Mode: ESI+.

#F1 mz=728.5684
strong (>30%): 276.2696 [C19H34N+] 548.5077 603.5355 [C39H71O4+] 710.5546 [C41H76NO8+]
medium (5-30%): 80.9528 94.0610 148.9986 205.9642 254.2448 273.2635 277.2755 280.1783 294.2756 530.4998 531.4962 [C32H67O5+] 686.4311 711.5535 725.5048
Annotation: Composition C41H78NO9+; not identified further. Class: Sphingolipids. (p = 0.95). Retention 708 s.

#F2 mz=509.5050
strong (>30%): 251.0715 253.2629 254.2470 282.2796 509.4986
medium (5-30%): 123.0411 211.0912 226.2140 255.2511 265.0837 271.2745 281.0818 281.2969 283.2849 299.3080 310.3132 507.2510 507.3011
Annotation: Unassigned. Retention 790 s.

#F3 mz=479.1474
strong (>30%): 251.0683 [C14H12NaO3+]
medium (5-30%): 252.0717 269.0790 [C14H14NaO4+] 371.1027 [C25H16NaO2+]
weak (<5%): 213.0577 229.0863 266.0700 303.0565 347.0184 380.1066
Annotation: Composition C28H24NaO6+; not identified further. Class: Coumarins and derivatives. (p = 0.99). Retention 890 s.

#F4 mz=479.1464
strong (>30%): 251.0687 [C14H12NaO3+]
medium (5-30%): 252.0700 269.0783 [C14H14NaO4+] 275.0760 371.1046 [C25H16NaO2+]
weak (<5%): 229.0851 257.0693 270.0816 372.1104 380.1146
Annotation: Composition C28H24NaO6+; not identified further. Class: Coumarins and derivatives. (p = 0.99). Retention 887 s.

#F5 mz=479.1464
strong (>30%): 251.0676 [C14H12NaO3+]
medium (5-30%): 252.0703 269.0790 [C14H14NaO4+] 371.1024
weak (<5%): 229.0865 253.0723 270.0839 275.0748 380.1070
Annotation: Composition C28H24NaO6+; not identified further. Class: Coumarins and derivatives. (p = 0.99). Retention 888 s.

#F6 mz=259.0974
strong (>30%): 259.0972 [C15H15O4+ precursor]
medium (5-30%): 189.0542 [C11H9O3+] 201.0524 217.0492 [C12H9O4+] 227.0699 [C14H11O3+] 229.0504 [C13H9O4+] 243.0659 [C14H11O4+] 244.0754
weak (<5%): 161.0604 [C10H9O2+] 171.0801 [C12H11O+] 174.0257 203.0335 [C11H7O4+] 205.0473 215.0719 217.0851 [C13H13O3+] 226.0605 230.0563 231.1065
Annotation: Ion C15H15O4+, likely [M+H]+ of C15H14O4; structure open. (p = 0.88). Retention 876 s.
Structure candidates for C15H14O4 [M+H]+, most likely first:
  Xanthoxyletin, COc1c2c(cc3oc(=O)ccc13)OC(C)(C)C=C2 (24%)
  5-Methoxyseselin, COc1cc2c(c3oc(=O)ccc13)C=CC(C)(C)O2 (7%)
  something else (69%)

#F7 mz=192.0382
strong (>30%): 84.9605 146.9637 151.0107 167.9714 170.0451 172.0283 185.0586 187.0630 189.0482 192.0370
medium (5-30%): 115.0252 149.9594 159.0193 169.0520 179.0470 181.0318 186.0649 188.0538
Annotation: No confident match or formula. Retention 883 s.

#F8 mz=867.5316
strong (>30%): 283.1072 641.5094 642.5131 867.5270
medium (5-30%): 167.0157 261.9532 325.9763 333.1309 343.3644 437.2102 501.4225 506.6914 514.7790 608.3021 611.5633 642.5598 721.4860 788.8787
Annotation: Not annotated. Retention 691 s.

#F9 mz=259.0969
strong (>30%): 259.0961 [C15H15O4+ precursor]
medium (5-30%): 189.0530 201.0585 205.0496 [C11H9O4+] 217.0506 [C12H9O4+] 227.0702 [C14H11O3+] 229.0496 [C13H9O4+] 230.0475 243.0665 [C14H11O4+] 244.0726
weak (<5%): 90.9772 128.0616 [C10H8+•] 161.0600 [C10H9O2+] 171.0809 [C12H11O+] 177.0522 199.0747 [C13H11O2+] 202.0270 [C11H6O4+•] 216.0419 [C12H8O4+•]
Annotation: Ion C15H15O4+, likely [M+H]+ of C15H14O4; structure open. (p = 0.86). Retention 846 s.
Structure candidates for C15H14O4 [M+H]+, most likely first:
  Xanthoxyletin, COc1c2c(cc3oc(=O)ccc13)OC(C)(C)C=C2 (24%)
  5-Methoxyseselin, COc1cc2c(c3oc(=O)ccc13)C=CC(C)(C)O2 (7%)
  something else (69%)

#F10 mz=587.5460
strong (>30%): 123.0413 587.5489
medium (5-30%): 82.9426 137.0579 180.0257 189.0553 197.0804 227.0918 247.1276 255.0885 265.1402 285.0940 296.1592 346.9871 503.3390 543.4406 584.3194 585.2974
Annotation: No annotation. Retention 857 s.

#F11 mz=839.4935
strong (>30%): 583.2513 [C30H40NaO10+] 839.4916
medium (5-30%): 270.9839 329.0243 584.2605 [C30H41NaO10+•] 617.5101
weak (<5%): 230.9291 237.2218 [C16H29O+] 263.1275 [C15H19O4+] 268.1197 289.2053 339.1222 346.0260 467.1989 629.1349 835.5450 837.3896 837.4844
Annotation: Composition C46H72NaO12+; not identified further. (p = 0.90). Retention 779 s.

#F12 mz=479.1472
strong (>30%): 251.0688 [C14H12NaO3+]
medium (5-30%): 252.0712 269.0798 371.1016
weak (<5%): 266.0658 270.0831 380.1062
Annotation: Composition C28H24NaO6+; not identified further. Class: Coumarins and derivatives. (p = 0.99). Retention 889 s.

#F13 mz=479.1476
strong (>30%): 251.0690 [C14H12NaO3+]
medium (5-30%): 251.1283 252.0768 [C14H13NaO3+•] 269.0810 [C16H13O4+]
weak (<5%): 97.0270 120.9766 182.9062 185.0836 203.0677 243.0921 263.1550 271.0847 353.2011 374.2030 394.2605 407.1507 417.2792 427.2497
Annotation: Composition C28H24NaO6+; not identified further. (p = 0.99). Retention 693 s.

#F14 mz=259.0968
strong (>30%): 259.0967 [C15H15O4+ precursor]
medium (5-30%): 205.0488 [C11H9O4+] 217.0486 [C12H9O4+] 227.0694 [C14H11O3+] 229.0500 [C13H9O4+] 243.0648 [C14H11O4+]
weak (<5%): 189.0546 [C11H9O3+] 200.0452 201.0546 [C12H9O3+] 203.0356 213.0540 [C13H9O3+] 226.0639 228.0421 228.0695 230.0543 231.0649 [C13H11O4+] 231.1038 244.0717
Annotation: Ion C15H15O4+, likely [M+H]+ of C15H14O4; structure open. (p = 0.88). Retention 877 s.
Structure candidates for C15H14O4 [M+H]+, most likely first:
  Xanthoxyletin, COc1c2c(cc3oc(=O)ccc13)OC(C)(C)C=C2 (24%)
  5-Methoxyseselin, COc1cc2c(c3oc(=O)ccc13)C=CC(C)(C)O2 (7%)
  something else (69%)

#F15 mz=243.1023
strong (>30%): 131.0497 [C9H7O+] 189.0552 [C11H9O3+] 243.1019 [C15H15O3+ precursor]
medium (5-30%): 128.0622 159.0440 [C10H7O2+] 171.0432 [C11H7O2+] 173.0596 [C11H9O2+] 175.0389 [C10H7O3+] 177.0533 183.0795 187.0398 [C11H7O3+] 201.0548 [C12H9O3+] 208.8845 212.0835 213.0555 [C13H9O3+] 213.0890 215.0727 229.0881
Annotation: Composition C15H15O3+; not identified further. Class: Coumarins and derivatives. (p = 1.00). Retention 889 s.

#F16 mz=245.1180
strong (>30%): 245.1172 [C15H17O3+ precursor]
medium (5-30%): 124.0883 187.0377 189.0539 [C11H9O3+] 229.0816
weak (<5%): 131.0495 [C9H7O+] 133.9749 134.0357 151.1134 171.0442 [C11H7O2+] 184.0908 193.0016 203.0683 213.0870 215.0775 215.8875 230.0938 [C14H14O3+•] 243.1111
Annotation: Composition C15H17O3+; not identified further. (p = 0.96). Retention 877 s.

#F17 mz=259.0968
strong (>30%): 259.0969 [C15H15O4+ precursor]
medium (5-30%): 189.0556 [C11H9O3+] 201.0531 205.0490 [C11H9O4+] 217.0488 [C12H9O4+] 227.0710 [C14H11O3+] 229.0499 [C13H9O4+] 243.0668
weak (<5%): 143.0885 173.0598 [C11H9O2+] 177.0537 202.0595 213.0538 [C13H9O3+] 216.0774 217.0838 228.0754 230.0515 244.0742 [C14H12O4+•]
Annotation: Composition C15H15O4+; not identified further. Class: Coumarins and derivatives. (p = 1.00). Retention 778 s.

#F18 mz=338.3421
strong (>30%): 338.3424 [C22H44NO+ precursor]
medium (5-30%): 81.0703 [C6H9+] 83.0854 [C6H11+] 97.1016 [C7H13+] 111.1162 [C8H15+] 114.0910 [C6H12NO+] 135.1165 [C10H15+] 303.3082 321.3138 [C22H41O+] 322.3192
weak (<5%): 85.1012 [C6H13+] 100.0756 [C5H10NO+] 109.1005 [C8H13+] 123.1161 [C9H15+] 125.0956 [C8H13O+] 142.1225 [C8H16NO+] 149.1339 184.1690 [C11H22NO+]
Annotation: Ion C22H44NO+, likely [M+H]+ of C22H43NO; structure open. Class: Fatty Acyls. (p = 0.97). Retention 675 s.

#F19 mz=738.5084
strong (>30%): 304.2621 [C20H34NO+] 306.2779 [C20H36NO+] 337.2757
medium (5-30%): 83.0866 123.0445 [C7H7O2+] 243.1479 281.2262 [C21H29+] 297.1055 305.2672 306.9478 307.2887 319.3023 335.2537 336.2622 338.3024 491.6610 652.9755 699.0360
Annotation: Composition C41H73NO8P+; not identified further. Class: Glycerophospholipids. (p = 0.93). Retention 668 s.

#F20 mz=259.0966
strong (>30%): 229.0491 [C13H9O4+] 259.0965 [C15H15O4+ precursor]
medium (5-30%): 189.0542 [C11H9O3+] 201.0545 [C12H9O3+] 205.0496 [C11H9O4+] 227.0700 [C14H11O3+] 230.0530 243.0642 [C14H11O4+]
weak (<5%): 173.0592 [C11H9O2+] 174.0293 185.0582 203.0338 [C11H7O4+] 213.0540 [C13H9O3+] 217.0512 217.0851 [C13H13O3+] 226.0650 231.0644 [C13H11O4+] 244.0743 [C14H12O4+•]
Annotation: Composition C15H15O4+; not identified further. Class: Coumarins and derivatives. (p = 1.00). Retention 744 s.

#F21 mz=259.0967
strong (>30%): 229.0494 [C13H9O4+] 259.0971 [C15H15O4+ precursor]
medium (5-30%): 189.0553 [C11H9O3+] 201.0559 205.0499 [C11H9O4+] 217.0489 [C12H9O4+] 227.0704 [C14H11O3+] 243.0657 [C14H11O4+] 244.0717
weak (<5%): 129.0717 161.0588 177.0549 [C10H9O3+] 193.0457 199.0765 203.0337 [C11H7O4+] 213.0531 228.0741 230.0501
Annotation: Composition C15H15O4+; not identified further. Class: Coumarins and derivatives. (p = 1.00). Retention 677 s.

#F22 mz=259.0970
strong (>30%): 229.0501 [C13H9O4+] 259.0971 [C15H15O4+ precursor]
medium (5-30%): 189.0540 [C11H9O3+] 201.0542 [C12H9O3+] 205.0508 217.0509 227.0712 [C14H11O3+] 243.0659 [C14H11O4+] 244.0738 [C14H12O4+•]
weak (<5%): 161.0599 [C10H9O2+] 173.0582 200.0450 202.0268 213.0544 [C13H9O3+] 217.0863 [C13H13O3+] 218.0559 228.0748 230.0559
Annotation: Composition C15H15O4+; not identified further. Class: Coumarins and derivatives. (p = 1.00). Retention 712 s.

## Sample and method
Organism or sample type: Citrus sinensis
MS platform: maXis 4G
Study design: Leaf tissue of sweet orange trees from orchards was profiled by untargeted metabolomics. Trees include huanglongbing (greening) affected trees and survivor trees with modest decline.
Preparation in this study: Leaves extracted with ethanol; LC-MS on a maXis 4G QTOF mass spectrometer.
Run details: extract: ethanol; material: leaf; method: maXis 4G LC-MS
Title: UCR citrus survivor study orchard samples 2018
